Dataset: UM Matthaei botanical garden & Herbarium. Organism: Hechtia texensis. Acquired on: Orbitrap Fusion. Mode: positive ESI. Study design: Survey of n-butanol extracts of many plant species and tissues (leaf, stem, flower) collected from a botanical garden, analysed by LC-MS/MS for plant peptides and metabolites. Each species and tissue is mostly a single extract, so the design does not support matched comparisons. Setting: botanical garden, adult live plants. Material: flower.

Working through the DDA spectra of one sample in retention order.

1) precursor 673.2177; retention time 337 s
69.0342,4
81.0339,4 <C5H5O+>
85.0289,47 <C4H5O2+>
97.0287,11 <C5H5O2+>
99.0446,4 <C5H7O2+>
103.0392,62 <C4H7O3+>
109.0286,21 <C6H5O2+>
127.0390,100
145.0494,82 <C6H9O4+>
151.0391,2
163.0598,53 <C6H11O5+>
169.0493,14 <C8H9O4+>
187.0599,20 <C8H11O5+>
205.0705,32 <C8H13O6+>
229.0712,3
235.0587,2
247.0810,3
253.0708,5 <C12H13O6+>
271.0810,18 <C12H15O7+>
289.0903,8
307.1013,9 <C12H19O9+>
349.1117,3
ID: Ion formula C26H41O20+; adduct and structure open. Confidence 0.98.

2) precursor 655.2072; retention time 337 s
69.0341,5 <C4H5O+>
81.0341,7 <C5H5O+>
85.0289,31 <C4H5O2+>
97.0289,9 <C5H5O2+>
99.0443,8 <C5H7O2+>
103.0392,34 <C4H7O3+>
109.0286,18 <C6H5O2+>
127.0390,100
145.0493,38 <C6H9O4+>
163.0596,18 <C6H11O5+>
169.0495,4 <C8H9O4+>
187.0598,32 <C8H11O5+>
205.0707,8 <C8H13O6+>
247.0799,2
253.0706,5 <C12H13O6+>
271.0807,8 <C12H15O7+>
289.0912,3
307.1011,2
349.1118,2
ID: Ion formula probably C26H39O19+. Confidence 0.65.

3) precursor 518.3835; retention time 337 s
95.0861,11 <C7H11+>
99.0807,24 <C6H11O+>
100.0760,26 <C5H10NO+>
147.1167,9 <C11H15+>
161.1321,22 <C12H17+>
173.1321,11 <C13H17+>
175.1479,12 <C13H19+>
185.1322,9 <C14H17+>
187.1479,42 <C14H19+>
199.1480,21 <C15H19+>
201.1631,17 <C15H21+>
205.1582,11 <C14H21O+>
213.1632,10 <C16H21+>
375.3037,33 <C28H39+ (loss of C3H13NO5)>
393.3145,100 <C28H41O+ (loss of C3H11NO4)>
404.3326,10 <C29H42N+ (loss of C2H10O5)>
411.3250,15 <C28H43O2+ (loss of C3H9NO3)>
422.3412,38 <C29H44NO+ (loss of C2H8O4)>
440.3520,39 <C29H46NO2+ (loss of C2H6O3)>
458.3622,17 <C29H48NO3+ (loss of C2H4O2)>
500.3725,54 <C31H50NO4+ (loss of H2O)>
518.3837,35 <C31H52NO5+ precursor>
ID: Ion formula C31H52NO5+; adduct and structure open. Confidence 1.00.

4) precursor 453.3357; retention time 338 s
95.0858,30 <C7H11+>
107.0855,10 <C8H11+>
109.1013,13 <C8H13+>
121.1013,17 <C9H13+>
133.1008,10 <C10H13+>
135.1163,12 <C10H15+>
145.1010,10 <C11H13+>
147.1169,16 <C11H15+>
159.1168,12 <C12H15+>
161.1322,15 <C12H17+>
173.1323,11 <C13H17+>
175.1482,10 <C13H19+>
185.1322,13 <C14H17+>
187.1477,17 <C14H19+>
201.1635,14 <C15H21+>
213.1629,11 <C16H21+>
215.1793,17 <C16H23+>
221.1530,11 <C14H21O2+>
229.1951,14 <C17H25+>
407.3319,14 <C29H43O+ (loss of CH2O2)>
435.3248,100 <C30H43O2+ (loss of H2O)>
453.3358,74 <C30H45O3+ precursor>
ID: Ion formula C30H45O3+; adduct and structure open. Confidence 1.00.

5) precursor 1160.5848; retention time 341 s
85.0289,15 <C4H5O2+>
95.0861,9 <C7H11+>
103.0391,13 <C4H7O3+>
109.0289,18 <C6H5O2+>
127.0390,84
145.0493,39 <C6H9O4+>
163.0598,12 <C6H11O5+>
187.0600,24 <C8H11O5+>
205.0702,10 <C8H13O6+>
253.0700,17 <C12H13O6+>
271.0811,40 <C12H15O7+>
289.0920,25 <C12H17O8+>
307.1029,13 <C12H19O9+>
337.3421,11
337.3791,12
407.3310,11
415.1250,29 <C18H23O11+>
417.3150,9
433.1310,35 <C16H26NaO12+>
435.3250,100
451.1432,11
453.3344,17
ID: Ion formula C54H91NNaO24+; adduct and structure open. This ion alone may not settle the call. Confidence 0.93.

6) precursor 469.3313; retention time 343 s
93.0703,30 <C7H9+>
95.0859,57 <C7H11+>
109.1012,19 <C8H13+>
111.0806,33 <C7H11O+>
121.0653,18 <C8H9O+>
127.0394,15
135.1172,13 <C10H15+>
139.0754,40 <C8H11O2+>
147.1166,15 <C11H15+>
159.1170,13 <C12H15+>
161.1324,19 <C12H17+>
187.1480,16 <C14H19+>
201.1637,17 <C15H21+>
215.1798,14 <C16H23+>
229.1955,13 <C17H25+>
255.2112,15 <C19H27+>
273.2207,22 <C19H29O+ (loss of C11H16O3)>
339.2686,19 <C24H35O+ (loss of C6H10O3)>
423.3264,15 <C29H43O2+ (loss of CH2O2)>
433.3101,70 <C30H41O2+ (loss of 2 H2O)>
451.3203,100 <C30H43O3+ (loss of H2O)>
469.3310,52 <C30H45O4+ precursor>
ID: Ion formula C30H45O4+; adduct and structure open. Confidence 1.00.

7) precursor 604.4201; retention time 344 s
87.0444,2
98.0604,17 <C5H8NO+>
116.0707,100 <C5H10NO2+>
393.3141,2
604.4200,36 <C35H58NO7+ precursor>
ID: Ion formula C35H58NO7+; adduct and structure open. Confidence 0.96.

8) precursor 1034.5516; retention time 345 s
85.0289,78 <C4H5O2+>
91.0394,5 <C3H7O3+>
95.0860,5 <C7H11+>
97.0287,18 <C5H5O2+>
109.0285,4 <C6H5O2+>
127.0390,39
145.0494,100 <C6H9O4+>
149.1323,5 <C11H17+>
161.1326,4 <C12H17+>
163.0599,45 <C6H11O5+>
173.1324,4 <C13H17+>
187.1482,5 <C14H19+>
201.1636,9 <C15H21+>
213.1631,5 <C16H21+>
221.1534,5 <C14H21O2+>
247.1683,5 <C16H23O2+>
289.0919,5 <C12H17O8+>
325.1125,17 <C12H21O10+>
407.3310,4 <C29H43O+>
417.3138,6 <C30H41O+>
435.3254,67 <C30H43O2+>
453.3355,33 <C30H45O3+>
ID: Ion C50H84NO21+, likely [M+NH4]+ of C50H80O21; structure open. Confidence 0.98.
